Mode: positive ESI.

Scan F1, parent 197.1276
> 20 % | 113.107 [C6H13N2+ (loss of C4H4O2)] 141.101 [C7H13N2O+ (loss of C3H4O)] 152.106 [C9H14NO+ (loss of CH3NO)] 169.133 [C9H17N2O+ (loss of CO)] 197.128 [C10H17N2O2+ precursor]
5–20 % | 96.080 [C6H10N+] 97.065 [C6H9O+] 101.071 [C4H9N2O+ (loss of C6H8O)] 124.109 154.072
Annotation: The ion is C10H17N2O2+. RT 5.4 min.

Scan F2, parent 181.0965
> 20 % | 125.070 [C6H9N2O+ (loss of C3H4O)] 181.096 [C9H13N2O2+ precursor]
5–20 % | 126.073 153.102 [C8H13N2O+ (loss of CO)]
≤ 5 % | 98.063 130.062 136.076 138.974 153.066 156.983
Annotation: The ion is C9H13N2O2+. RT 2.9 min.

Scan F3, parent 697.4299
> 20 % | 229.153 [C11H21N2O3+] 376.223 [C20H30N3O4+] 473.275 [C25H37N4O5+] 474.278
5–20 % | 195.112 [C10H15N2O2+] 197.164 [C11H21N2O+] 225.159 [C12H21N2O2+] 245.120 279.169 [C15H23N2O3+] 360.188 [C14H26N5O6+]
Annotation: C37H57N6O7+; most likely C37H56N6O7 as [M+H]+. No structure assigned. Likely class: Polypeptides. RT 6.4 min.

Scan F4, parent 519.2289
> 20 % | 197.127 [C10H17N2O2+] 215.138 [C10H19N2O3+] 241.081 [C10H13N2O5+] 243.134 [C11H19N2O4+] 244.129 [C10H18N3O4+] 259.092 [C10H15N2O6+]
5–20 % | 102.055 [C4H8NO2+] 147.076 [C5H11N2O3+] 148.060 [C5H10NO4+] 225.122 [C11H17N2O3+]
Annotation: C21H35N4O11+; most likely C21H34N4O11 as [M+H]+. No structure assigned. Likely class: Polypeptides. RT 3.5 min.
Structure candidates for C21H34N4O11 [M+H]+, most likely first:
  CC(C)CC(NC(=O)C(N)CCC(=O)O)C(=O)NC(CCC(=O)O)C(=O)NC(CCC(=O)O)C(=O)O (in silico), p=0.10
  CCC(C)C(NC(=O)C(N)CCC(=O)O)C(=O)NC(CCC(=O)O)C(=O)NC(CCC(=O)O)C(=O)O (in silico), p=0.03
  other, p=0.87

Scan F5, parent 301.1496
> 20 % | 110.071 [C5H8N3+] 127.086 [C6H11N2O+] 129.102 [C6H13N2O+] 130.050 147.075 [C5H11N2O3+] 155.079 244.128 [C10H18N3O4+ (loss of C2H3NO)]
5–20 % | 156.080 181.096 [C9H13N2O2+] 227.099
Annotation: C12H21N4O5+; most likely C12H20N4O5 as [M+H]+. No structure assigned. Likely class: Polypeptides. RT 1.1 min.
Structure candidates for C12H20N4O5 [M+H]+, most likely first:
  Gly-Pro-Gln, NCC(=O)N1CCCC1C(=O)NC(CCC(N)=O)C(=O)O, p=0.49
  other, p=0.51

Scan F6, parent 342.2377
> 20 % | 229.154 [C11H21N2O3+]
5–20 % | 183.148 [C10H19N2O+] 230.157
≤ 5 % | 110.072 116.071 129.102 195.087 211.144 239.114 240.116
Annotation: [M+H]+ of C17H31N3O4: diprotin A, CCC(C)C(N)C(=O)N1CCCC1C(=O)NC(C(=O)O)C(C)CC, or an isomer much like it. RT 4.3 min.
Structure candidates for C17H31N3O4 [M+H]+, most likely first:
  diprotin A, CCC(C)C(N)C(=O)N1CCCC1C(=O)NC(C(=O)O)C(C)CC, p=0.40
  Ile-Pro-Leu, CCC(C)C(N)C(=O)N1CCCC1C(=O)NC(CC(C)C)C(=O)O, p=0.06
  Leu-Pro-Ile, CCC(C)C(NC(=O)C1CCCN1C(=O)C(N)CC(C)C)C(=O)O, p=0.05
  other, p=0.49

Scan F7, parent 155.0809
> 20 % | 127.086 [C6H11N2O+ (loss of CO)] 155.081 [C7H11N2O2+ precursor]
5–20 % | 98.060 [C5H8NO+ (loss of C2H3NO)] 99.092 [C5H11N2+ (loss of C2O2)]
≤ 5 % | 110.060 [C6H8NO+ (loss of CH3NO)] 114.042 125.071 128.089 138.055 [C7H8NO2+ (loss of NH3)] 153.065
Annotation: The ion is C7H11N2O2+. Likely class: Carboxylic acids and derivatives. RT 2.1 min.

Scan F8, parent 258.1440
> 20 % | 129.102 [C6H13N2O+] 130.086 [C6H12NO2+] 147.112 [C6H15N2O2+] 155.081 [C7H11N2O2+]
5–20 % | 110.071 [C5H8N3+] 127.086 [C6H11N2O+] 157.098 195.112 [C10H15N2O2+ (loss of CH5NO2)] 222.123 [C11H16N3O2+ (loss of 2 H2O)] 258.145
Annotation: C11H20N3O4+; most likely C11H19N3O4 as [M+H]+. No structure assigned. RT 1.1 min.

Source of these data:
Organism: Staphylococcus aureus
Mass spectrometer: maXis
Study design: Cutibacterium acnes and Staphylococcus aureus were grown alone and together in BHI liquid medium under anaerobic conditions for 3-5 days. Culture supernatants were extracted with XAD16 resin to compare the metabolites of monocultures and cocultures. Medium blanks, solvent blanks and a standard mix were also run.
Sample: method: C18 reversed phase, ESI positive, maXis Q-TOF; treatment: monoculture; medium: BHI liquid medium; strain: JE2; material: culture supernatant XAD16 extract; setting: anaerobic culture
Project: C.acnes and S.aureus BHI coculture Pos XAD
